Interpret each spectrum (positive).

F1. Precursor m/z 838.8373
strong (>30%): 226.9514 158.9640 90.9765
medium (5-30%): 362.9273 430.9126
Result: No confident match or formula. Elutes at 8.5 min.

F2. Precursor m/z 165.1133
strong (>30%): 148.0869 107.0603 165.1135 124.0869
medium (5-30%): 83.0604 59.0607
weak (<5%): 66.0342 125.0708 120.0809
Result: Ion formula C8H13N4+; adduct and structure open. (p = 1.00). Elutes at 8.5 min.
Annotated peaks: 165.1135 = precursor; 148.0869 = C8H10N3+ loss of NH3; 124.0869 = C6H10N3+ loss of C2H3N; 107.0603 = C6H7N2+ loss of C2H6N2; 83.0604 = C4H7N2+ loss of C4H6N2; 66.0342 = C4H4N+ loss of C4H9N3; 59.0607 = C2H7N2+ loss of C6H6N2

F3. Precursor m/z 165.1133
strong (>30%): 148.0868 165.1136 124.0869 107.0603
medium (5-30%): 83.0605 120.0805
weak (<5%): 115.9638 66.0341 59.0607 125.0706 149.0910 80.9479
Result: Ion formula C8H13N4+; adduct and structure open. (p = 1.00). Elutes at 7.9 min.
Annotated peaks: 165.1136 = precursor; 148.0868 = C8H10N3+ loss of NH3; 124.0869 = C6H10N3+ loss of C2H3N; 107.0603 = C6H7N2+ loss of C2H6N2; 83.0605 = C4H7N2+ loss of C4H6N2

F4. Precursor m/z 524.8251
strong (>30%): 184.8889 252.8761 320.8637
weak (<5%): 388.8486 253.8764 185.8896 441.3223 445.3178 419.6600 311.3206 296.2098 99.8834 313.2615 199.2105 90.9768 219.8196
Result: Unassigned. Elutes at 8.8 min.

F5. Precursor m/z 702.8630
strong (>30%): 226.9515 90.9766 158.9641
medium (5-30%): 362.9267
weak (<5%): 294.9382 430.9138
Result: No confident match or formula. Elutes at 8.7 min.

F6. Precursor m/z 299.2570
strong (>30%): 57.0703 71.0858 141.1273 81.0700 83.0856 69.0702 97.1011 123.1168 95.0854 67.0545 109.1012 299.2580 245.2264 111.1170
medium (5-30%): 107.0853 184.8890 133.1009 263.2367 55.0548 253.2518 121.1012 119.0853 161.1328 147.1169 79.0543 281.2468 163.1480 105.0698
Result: Ion formula C18H35O3+; adduct and structure open. Class: Fatty Acyls. (p = 1.00). Elutes at 8.0 min.
Annotated peaks: 299.2580 = precursor; 281.2468 = C18H33O2+ loss of H2O; 263.2367 = C18H31O+ loss of 2 H2O; 253.2518 = C17H33O+ loss of CH2O2; 245.2264 = C18H29+ loss of 3 H2O; 163.1480 = C12H19+ loss of C6H16O3; 161.1328 = C12H17+ loss of C6H18O3; 147.1169 = C11H15+ loss of C7H20O3; 141.1273 = C9H17O+ loss of C9H18O2; 133.1009 = C10H13+ loss of C8H22O3; 123.1168 = C9H15+ loss of C9H20O3; 121.1012 = C9H13+ loss of C9H22O3; 119.0853 = C9H11+ loss of C9H24O3; 111.1170 = C8H15+ loss of C10H20O3; 109.1012 = C8H13+ loss of C10H22O3; 107.0853 = C8H11+ loss of C10H24O3; 105.0698 = C8H9+ loss of C10H26O3; 97.1011 = C7H13+; 95.0854 = C7H11+; 83.0856 = C6H11+; 81.0700 = C6H9+; 79.0543 = C6H7+; 71.0858 = C5H11+; 69.0702 = C5H9+; 67.0545 = C5H7+; 57.0703 = C4H9+; 55.0548 = C4H7+

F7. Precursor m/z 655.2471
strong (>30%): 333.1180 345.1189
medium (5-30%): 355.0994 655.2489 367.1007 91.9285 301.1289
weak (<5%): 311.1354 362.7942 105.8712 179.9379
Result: Unassigned. Elutes at 8.8 min.

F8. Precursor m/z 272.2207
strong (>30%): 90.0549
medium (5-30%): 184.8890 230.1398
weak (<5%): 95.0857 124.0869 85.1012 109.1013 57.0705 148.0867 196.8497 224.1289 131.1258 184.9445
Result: Ion C15H30NO3+, likely [M+H]+ of C15H29NO3; structure open. (p = 0.98). Elutes at 8.4 min.
Annotated peaks: 95.0857 = C7H11+ loss of C8H19NO3; 90.0549 = C3H8NO2+ loss of C12H22O
Ranked candidates for C15H29NO3 [M+H]+: 2-(dodecanoylamino)propanoic acid, CCCCCCCCCCCC(=O)NC(C)C(=O)O (0.07); N-Dodecanoyl-N-methylglycine, CCCCCCCCCCCC(=O)N(C)CC(=O)O (0.06); none of these (0.87)

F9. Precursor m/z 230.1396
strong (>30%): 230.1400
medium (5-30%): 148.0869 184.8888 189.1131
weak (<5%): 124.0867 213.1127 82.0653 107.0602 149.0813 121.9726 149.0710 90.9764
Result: Ion formula C12H16N5+; adduct and structure open. (p = 0.94). Elutes at 8.8 min.
Annotated peaks: 230.1400 = precursor; 213.1127 = C12H13N4+ loss of NH3; 189.1131 = C10H13N4+ loss of C2H3N; 148.0869 = C8H10N3+ loss of C4H6N2; 124.0867 = C6H10N3+ loss of C6H6N2; 107.0602 = C6H7N2+ loss of C6H9N3; 82.0653 = C5H8N+ loss of C7H8N4

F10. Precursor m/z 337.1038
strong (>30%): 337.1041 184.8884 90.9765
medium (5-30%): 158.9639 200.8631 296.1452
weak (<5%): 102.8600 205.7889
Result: Not annotated. Elutes at 8.6 min.

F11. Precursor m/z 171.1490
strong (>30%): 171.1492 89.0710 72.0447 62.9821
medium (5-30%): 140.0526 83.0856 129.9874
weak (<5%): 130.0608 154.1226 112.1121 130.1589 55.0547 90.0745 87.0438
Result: Ion C9H19N2O+, likely [M+H]+ of C9H18N2O; structure open. (p = 0.94). Elutes at 9.0 min.
Annotated peaks: 171.1492 = precursor; 89.0710 = C3H9N2O+ loss of C6H10; 83.0856 = C6H11+ loss of C3H8N2O; 72.0447 = C3H6NO+ loss of C6H13N
Ranked candidates for C9H18N2O [M+H]+: 3-Cyclohexyl-1,1-dimethylurea, CN(C)C(=O)NC1CCCCC1 (0.23); none of these (0.77)

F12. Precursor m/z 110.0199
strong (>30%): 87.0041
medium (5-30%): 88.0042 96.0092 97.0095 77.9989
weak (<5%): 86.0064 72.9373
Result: Not annotated. Elutes at 8.4 min.

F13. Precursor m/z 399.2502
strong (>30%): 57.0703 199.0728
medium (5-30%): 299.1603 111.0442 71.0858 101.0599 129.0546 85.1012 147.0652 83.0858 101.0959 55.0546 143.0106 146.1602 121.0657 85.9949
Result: Tri(butoxyethyl)phosphate, CCCCOCCOP(=O)(OCCOCCCC)OCCOCCCC or a close isomer (C18H39O7P, [M+H]+). (p = 0.97). Elutes at 8.1 min.
Annotated peaks: 299.1603 = C12H28O6P+ loss of C6H12O; 199.0728 = C6H16O5P+; 147.0652 = C6H11O4+; 143.0106 = C2H8O5P+; 129.0546 = C6H9O3+; 121.0657 = C8H9O+; 111.0442 = C6H7O2+; 101.0959 = C6H13O+; 101.0599 = C5H9O2+; 85.1012 = C6H13+; 83.0858 = C6H11+; 71.0858 = C5H11+; 57.0703 = C4H9+; 55.0546 = C4H7+
Ranked candidates for C18H39O7P [M+H]+: Tri(butoxyethyl)phosphate, CCCCOCCOP(=O)(OCCOCCCC)OCCOCCCC (0.48); none of these (0.52)

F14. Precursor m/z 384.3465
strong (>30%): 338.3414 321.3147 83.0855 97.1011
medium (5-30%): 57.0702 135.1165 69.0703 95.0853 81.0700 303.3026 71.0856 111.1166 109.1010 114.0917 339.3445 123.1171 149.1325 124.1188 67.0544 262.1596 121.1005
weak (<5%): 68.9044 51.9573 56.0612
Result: Ion C23H46NO3+, likely [M+H]+ of C23H45NO3; structure open. (p = 0.95). Elutes at 8.3 min.
Annotated peaks: 338.3414 = C22H44NO+ loss of CH2O2; 321.3147 = C22H41O+ loss of CH5NO2; 149.1325 = C11H17+; 135.1165 = C10H15+; 123.1171 = C9H15+; 121.1005 = C9H13+; 114.0917 = C6H12NO+; 111.1166 = C8H15+; 109.1010 = C8H13+; 97.1011 = C7H13+; 95.0853 = C7H11+; 83.0855 = C6H11+; 81.0700 = C6H9+; 71.0856 = C5H11+; 69.0703 = C5H9+; 67.0544 = C5H7+; 57.0702 = C4H9+

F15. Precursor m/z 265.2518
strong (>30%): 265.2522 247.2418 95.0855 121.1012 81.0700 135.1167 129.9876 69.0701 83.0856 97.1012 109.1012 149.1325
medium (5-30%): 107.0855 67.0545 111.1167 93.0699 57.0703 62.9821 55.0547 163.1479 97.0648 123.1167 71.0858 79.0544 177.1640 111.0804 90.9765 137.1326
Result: Ion formula C18H33O+; adduct and structure open. (p = 1.00). Elutes at 7.8 min.
Annotated peaks: 265.2522 = precursor; 247.2418 = C18H31+ loss of H2O; 177.1640 = C13H21+ loss of C5H12O; 163.1479 = C12H19+ loss of C6H14O; 149.1325 = C11H17+ loss of C7H16O; 137.1326 = C10H17+ loss of C8H16O; 135.1167 = C10H15+ loss of C8H18O; 123.1167 = C9H15+ loss of C9H18O; 121.1012 = C9H13+ loss of C9H20O; 111.1167 = C8H15+ loss of C10H18O; 111.0804 = C7H11O+ loss of C11H22; 109.1012 = C8H13+ loss of C10H20O; 107.0855 = C8H11+ loss of C10H22O; 97.1012 = C7H13+ loss of C11H20O; 97.0648 = C6H9O+ loss of C12H24; 95.0855 = C7H11+ loss of C11H22O; 93.0699 = C7H9+ loss of C11H24O; 83.0856 = C6H11+ loss of C12H22O; 81.0700 = C6H9+ loss of C12H24O; 79.0544 = C6H7+ loss of C12H26O; 71.0858 = C5H11+ loss of C13H22O; 69.0701 = C5H9+ loss of C13H24O; 67.0545 = C5H7+ loss of C13H26O; 57.0703 = C4H9+; 55.0547 = C4H7+

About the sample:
Organism or sample type: Homo sapiens
Mass spectrometer: Q Exactive
Study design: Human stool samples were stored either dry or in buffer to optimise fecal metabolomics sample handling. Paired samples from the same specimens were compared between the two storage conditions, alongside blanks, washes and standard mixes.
Method: C18 RP UHPLC positive, Q Exactive
Material: stool
Treatment: stored dry (no buffer)
Data set: Neurogerm Core buffer-stored samples.
